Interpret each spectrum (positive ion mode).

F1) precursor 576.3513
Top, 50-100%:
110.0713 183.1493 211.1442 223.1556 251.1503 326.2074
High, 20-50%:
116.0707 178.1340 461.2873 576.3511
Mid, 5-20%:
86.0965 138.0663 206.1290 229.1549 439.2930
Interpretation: Ion C28H46N7O6+, likely [M+H]+ of C28H45N7O6; structure open. Confidence 1.00. It comes off at 2.3 min.
Peaks:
  m/z 576.3511 C28H46N7O6+ precursor
  m/z 461.2873 C23H37N6O4+
  m/z 326.2074 C16H28N3O4+
  m/z 251.1503 C12H19N4O2+
  m/z 229.1549 C11H21N2O3+
  m/z 223.1556 C11H19N4O+
  m/z 211.1442 C11H19N2O2+
  m/z 206.1290 C11H16N3O+
  m/z 183.1493 C10H19N2O+
  m/z 178.1340 C10H16N3+
  m/z 138.0663 C6H8N3O+
  m/z 116.0707 C5H10NO2+
  m/z 110.0713 C5H8N3+
  m/z 86.0965 C5H12N+
Structure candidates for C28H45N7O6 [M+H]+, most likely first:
  CC(C)CC(NC(=O)C1CCCN1C(=O)C(CC(C)C)NC(=O)C(N)Cc1cnc[nH]1)C(=O)N1CCCC1C(=O)O 30%
  CC(C)CC(N)C(=O)NC(Cc1cnc[nH]1)C(=O)N1CCCC1C(=O)NC(CC(C)C)C(=O)N1CCCC1C(=O)O (in silico) 4%
  other 66%

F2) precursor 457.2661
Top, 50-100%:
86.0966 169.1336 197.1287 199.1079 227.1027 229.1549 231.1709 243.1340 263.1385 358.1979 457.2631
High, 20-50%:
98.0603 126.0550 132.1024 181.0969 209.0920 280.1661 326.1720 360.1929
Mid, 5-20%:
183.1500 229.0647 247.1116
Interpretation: Ion C21H37N4O7+, likely [M+H]+ of C21H36N4O7; structure open. Confidence 0.93. It comes off at 2.3 min.
Peaks:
  m/z 457.2631 C21H37N4O7+ precursor
  m/z 360.1929 C19H26N3O4+ (C2H11NO3 lost)
  m/z 358.1979 C16H28N3O6+ (C5H9NO lost)
  m/z 326.1720 C15H24N3O5+
  m/z 280.1661 C14H22N3O3+
  m/z 263.1385 C14H19N2O3+
  m/z 247.1116 C18H15O+
  m/z 243.1340 C11H19N2O4+
  m/z 231.1709 C11H23N2O3+
  m/z 229.1549 C11H21N2O3+
  m/z 229.0647 C17H9O+
  m/z 227.1027 C10H15N2O4+
  m/z 209.0920 C10H13N2O3+
  m/z 199.1079 C9H15N2O3+
  m/z 197.1287 C10H17N2O2+
  m/z 183.1500 C10H19N2O+
  m/z 181.0969 C9H13N2O2+
  m/z 169.1336 C9H17N2O+
  m/z 132.1024 C6H14NO2+
  m/z 126.0550 C6H8NO2+
  m/z 98.0603 C5H8NO+
  m/z 86.0966 C5H12N+

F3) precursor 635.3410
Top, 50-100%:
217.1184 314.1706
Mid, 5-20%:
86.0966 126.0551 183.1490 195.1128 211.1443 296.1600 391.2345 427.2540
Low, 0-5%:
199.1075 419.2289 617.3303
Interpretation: Ion C30H47N6O9+, likely [M+H]+ of C30H46N6O9; structure open. Confidence 0.94. It comes off at 2.3 min.
Peaks:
  m/z 617.3303 C30H45N6O8+ (H2O lost)
  m/z 427.2540 C20H35N4O6+
  m/z 391.2345 C20H31N4O4+
  m/z 314.1706 C14H24N3O5+
  m/z 296.1600 C14H22N3O4+
  m/z 217.1184 C9H17N2O4+
  m/z 211.1443 C11H19N2O2+
  m/z 199.1075 C9H15N2O3+
  m/z 195.1128 C10H15N2O2+
  m/z 183.1490 C10H19N2O+
  m/z 126.0551 C6H8NO2+
  m/z 86.0966 C5H12N+
Structure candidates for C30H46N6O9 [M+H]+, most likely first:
  CC(C)CC(NC(=O)C1CCCN1C(=O)C1CCC(=O)N1)C(=O)N1CCCC1C(=O)N1CCCC1C(=O)NC(C(=O)O)C(C)O (in silico) 13%
  CCC(C)C(NC(=O)C1CCCN1C(=O)C1CCC(=O)N1)C(=O)N1CCCC1C(=O)N1CCCC1C(=O)NC(C(=O)O)C(C)O (in silico) 3%
  other 84%

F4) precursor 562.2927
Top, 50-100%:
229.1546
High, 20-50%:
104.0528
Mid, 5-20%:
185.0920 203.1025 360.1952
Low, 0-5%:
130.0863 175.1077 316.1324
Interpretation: Ion C24H44N5O8S+, likely [M+H]+ of C24H43N5O8S; structure open. Confidence 0.91. It comes off at 2.3 min.
Peaks:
  m/z 360.1952 C16H30N3O4S+
  m/z 316.1324 C13H22N3O4S+
  m/z 229.1546 C11H21N2O3+
  m/z 203.1025 C8H15N2O4+
  m/z 185.0920 C8H13N2O3+
  m/z 175.1077 C7H15N2O3+
  m/z 130.0863 C6H12NO2+
  m/z 104.0528 C4H10NS+

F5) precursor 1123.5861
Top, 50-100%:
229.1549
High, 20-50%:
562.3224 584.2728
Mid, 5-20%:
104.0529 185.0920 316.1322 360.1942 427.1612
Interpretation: Not annotated. It comes off at 2.3 min.

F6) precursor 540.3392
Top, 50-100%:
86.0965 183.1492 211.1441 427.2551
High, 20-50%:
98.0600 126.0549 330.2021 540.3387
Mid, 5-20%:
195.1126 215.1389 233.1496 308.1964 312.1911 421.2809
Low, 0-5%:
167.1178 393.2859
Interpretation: Ion C26H46N5O7+, likely [M+H]+ of C26H45N5O7; structure open. Confidence 1.00. It comes off at 2.4 min.
Peaks:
  m/z 540.3387 C26H46N5O7+ precursor
  m/z 427.2551 C20H35N4O6+
  m/z 421.2809 C22H37N4O4+
  m/z 330.2021 C15H28N3O5+
  m/z 312.1911 C15H26N3O4+
  m/z 308.1964 C16H26N3O3+
  m/z 233.1496 C10H21N2O4+
  m/z 215.1389 C10H19N2O3+
  m/z 211.1441 C11H19N2O2+
  m/z 195.1126 C10H15N2O2+
  m/z 183.1492 C10H19N2O+
  m/z 167.1178 C9H15N2O+
  m/z 126.0549 C6H8NO2+
  m/z 98.0600 C5H8NO+
  m/z 86.0965 C5H12N+
Structure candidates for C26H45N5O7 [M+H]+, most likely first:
  CCC(C)C(N)C(=O)N1CCCC1C(=O)N1CCCC1C(=O)NC(CC(C)C)C(=O)NC(C(=O)O)C(C)O 46%
  CCC(C)C(N)C(=O)N1CCCC1C(=O)N1CCCC1C(=O)NC(C(=O)NC(C(=O)O)C(C)O)C(C)CC (in silico) 4%
  CC(C)CC(N)C(=O)N1CCCC1C(=O)N1CCCC1C(=O)NC(CC(C)C)C(=O)NC(C(=O)O)C(C)O (in silico) 3%
  other 47%

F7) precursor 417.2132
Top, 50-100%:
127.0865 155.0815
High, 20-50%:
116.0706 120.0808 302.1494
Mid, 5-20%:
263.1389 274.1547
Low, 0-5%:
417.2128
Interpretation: Ion C21H29N4O5+, likely [M+H]+ of C21H28N4O5; structure open. Confidence 0.99. It comes off at 2.4 min.
Peaks:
  m/z 417.2128 C21H29N4O5+ precursor
  m/z 302.1494 C16H20N3O3+
  m/z 274.1547 C15H20N3O2+
  m/z 263.1389 C14H19N2O3+
  m/z 155.0815 C7H11N2O2+
  m/z 127.0865 C6H11N2O+
  m/z 120.0808 C8H10N+
  m/z 116.0706 C5H10NO2+
Structure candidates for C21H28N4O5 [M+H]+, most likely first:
  NCC(=O)N1CCCC1C(=O)NC(Cc1ccccc1)C(=O)N1CCCC1C(=O)O (in silico) 21%
  other 79%

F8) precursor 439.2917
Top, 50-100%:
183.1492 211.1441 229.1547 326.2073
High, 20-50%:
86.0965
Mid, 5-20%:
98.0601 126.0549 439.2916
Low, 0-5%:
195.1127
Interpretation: Ion C22H39N4O5+, likely [M+H]+ of C22H38N4O5; structure open. Confidence 0.97. It comes off at 2.4 min.
Peaks:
  m/z 439.2916 C22H39N4O5+ precursor
  m/z 326.2073 C16H28N3O4+
  m/z 229.1547 C11H21N2O3+
  m/z 211.1441 C11H19N2O2+
  m/z 195.1127 C10H15N2O2+
  m/z 183.1492 C10H19N2O+
  m/z 126.0549 C6H8NO2+
  m/z 98.0601 C5H8NO+
  m/z 86.0965 C5H12N+
Structure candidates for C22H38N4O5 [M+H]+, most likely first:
  CC(C)CC(N)C(=O)N1CCCC1C(=O)N1CCCC1C(=O)NC(CC(C)C)C(=O)O 9%
  CCC(C)C(N)C(=O)N1CCCC1C(=O)N1CCCC1C(=O)NC(CC(C)C)C(=O)O (in silico) 7%
  CCC(C)C(NC(=O)C1CCCN1C(=O)C1CCCN1C(=O)C(N)CC(C)C)C(=O)O (in silico) 4%
  CCC(C)C(N)C(=O)N1CCCC1C(=O)N1CCCC1C(=O)NC(C(=O)O)C(C)CC (in silico) 4%
  other 76%

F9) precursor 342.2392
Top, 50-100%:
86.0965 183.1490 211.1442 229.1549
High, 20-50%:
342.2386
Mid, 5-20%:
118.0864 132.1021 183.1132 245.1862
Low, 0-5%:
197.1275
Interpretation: [M+H]+ of C17H31N3O4: diprotin A, CCC(C)C(N)C(=O)N1CCCC1C(=O)NC(C(=O)O)C(C)CC, or an isomer much like it. Confidence 0.96. It comes off at 2.4 min.
Peaks:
  m/z 342.2386 C17H32N3O4+ precursor
  m/z 245.1862 C12H25N2O3+ (C5H7NO lost)
  m/z 229.1549 C11H21N2O3+
  m/z 211.1442 C11H19N2O2+
  m/z 183.1490 C10H19N2O+
  m/z 183.1132 C9H15N2O2+
  m/z 132.1021 C6H14NO2+
  m/z 118.0864 C5H12NO2+
  m/z 86.0965 C5H12N+
Structure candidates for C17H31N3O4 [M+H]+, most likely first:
  diprotin A, CCC(C)C(N)C(=O)N1CCCC1C(=O)NC(C(=O)O)C(C)CC 19%
  Leu-Pro-Ile, CCC(C)C(NC(=O)C1CCCN1C(=O)C(N)CC(C)C)C(=O)O 7%
  Ile-Pro-Leu, CCC(C)C(N)C(=O)N1CCCC1C(=O)NC(CC(C)C)C(=O)O 6%
  Leu-Pro-Leu, CC(C)CC(N)C(=O)N1CCCC1C(=O)NC(CC(C)C)C(=O)O 5%
  other 63%

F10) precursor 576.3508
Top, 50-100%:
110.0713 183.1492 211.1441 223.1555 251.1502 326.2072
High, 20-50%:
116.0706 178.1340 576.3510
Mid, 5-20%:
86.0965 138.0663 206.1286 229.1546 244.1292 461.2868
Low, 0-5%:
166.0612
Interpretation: Ion C28H46N7O6+, likely [M+H]+ of C28H45N7O6; structure open. Confidence 0.99. It comes off at 2.4 min.
Peaks:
  m/z 576.3510 C28H46N7O6+ precursor
  m/z 461.2868 C23H37N6O4+
  m/z 326.2072 C16H28N3O4+
  m/z 251.1502 C12H19N4O2+
  m/z 244.1292 C10H18N3O4+
  m/z 229.1546 C11H21N2O3+
  m/z 223.1555 C11H19N4O+
  m/z 211.1441 C11H19N2O2+
  m/z 206.1286 C11H16N3O+
  m/z 183.1492 C10H19N2O+
  m/z 178.1340 C10H16N3+
  m/z 166.0612 C7H8N3O2+
  m/z 138.0663 C6H8N3O+
  m/z 116.0706 C5H10NO2+
  m/z 110.0713 C5H8N3+
  m/z 86.0965 C5H12N+
Structure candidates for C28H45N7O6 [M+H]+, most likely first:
  CC(C)CC(NC(=O)C1CCCN1C(=O)C(CC(C)C)NC(=O)C(N)Cc1cnc[nH]1)C(=O)N1CCCC1C(=O)O 30%
  CC(C)CC(N)C(=O)NC(Cc1cnc[nH]1)C(=O)N1CCCC1C(=O)NC(CC(C)C)C(=O)N1CCCC1C(=O)O (in silico) 4%
  other 66%

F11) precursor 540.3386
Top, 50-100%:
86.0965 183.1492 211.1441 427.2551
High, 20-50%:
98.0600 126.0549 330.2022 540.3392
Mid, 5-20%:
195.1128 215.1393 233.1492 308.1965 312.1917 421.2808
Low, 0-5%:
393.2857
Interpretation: Ion C26H46N5O7+, likely [M+H]+ of C26H45N5O7; structure open. Confidence 1.00. It comes off at 2.5 min.
Peaks:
  m/z 540.3392 C26H46N5O7+ precursor
  m/z 427.2551 C20H35N4O6+
  m/z 421.2808 C22H37N4O4+
  m/z 330.2022 C15H28N3O5+
  m/z 312.1917 C15H26N3O4+
  m/z 308.1965 C16H26N3O3+
  m/z 233.1492 C10H21N2O4+
  m/z 215.1393 C10H19N2O3+
  m/z 211.1441 C11H19N2O2+
  m/z 195.1128 C10H15N2O2+
  m/z 183.1492 C10H19N2O+
  m/z 126.0549 C6H8NO2+
  m/z 98.0600 C5H8NO+
  m/z 86.0965 C5H12N+
Structure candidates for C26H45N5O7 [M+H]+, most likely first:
  CCC(C)C(N)C(=O)N1CCCC1C(=O)N1CCCC1C(=O)NC(CC(C)C)C(=O)NC(C(=O)O)C(C)O 46%
  CCC(C)C(N)C(=O)N1CCCC1C(=O)N1CCCC1C(=O)NC(C(=O)NC(C(=O)O)C(C)O)C(C)CC (in silico) 4%
  CC(C)CC(N)C(=O)N1CCCC1C(=O)N1CCCC1C(=O)NC(CC(C)C)C(=O)NC(C(=O)O)C(C)O (in silico) 3%
  other 47%

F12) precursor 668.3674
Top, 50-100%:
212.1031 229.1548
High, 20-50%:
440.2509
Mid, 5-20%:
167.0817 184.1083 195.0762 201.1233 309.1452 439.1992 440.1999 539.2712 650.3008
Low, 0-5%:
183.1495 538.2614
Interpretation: Not annotated. It comes off at 2.5 min.

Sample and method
The study covers: Pseudomonas, Bacillus
Instrument: Q Exactive
This injection: medium: LB agar; time: 96 h
Data set: Pseud Bac timecourse 2
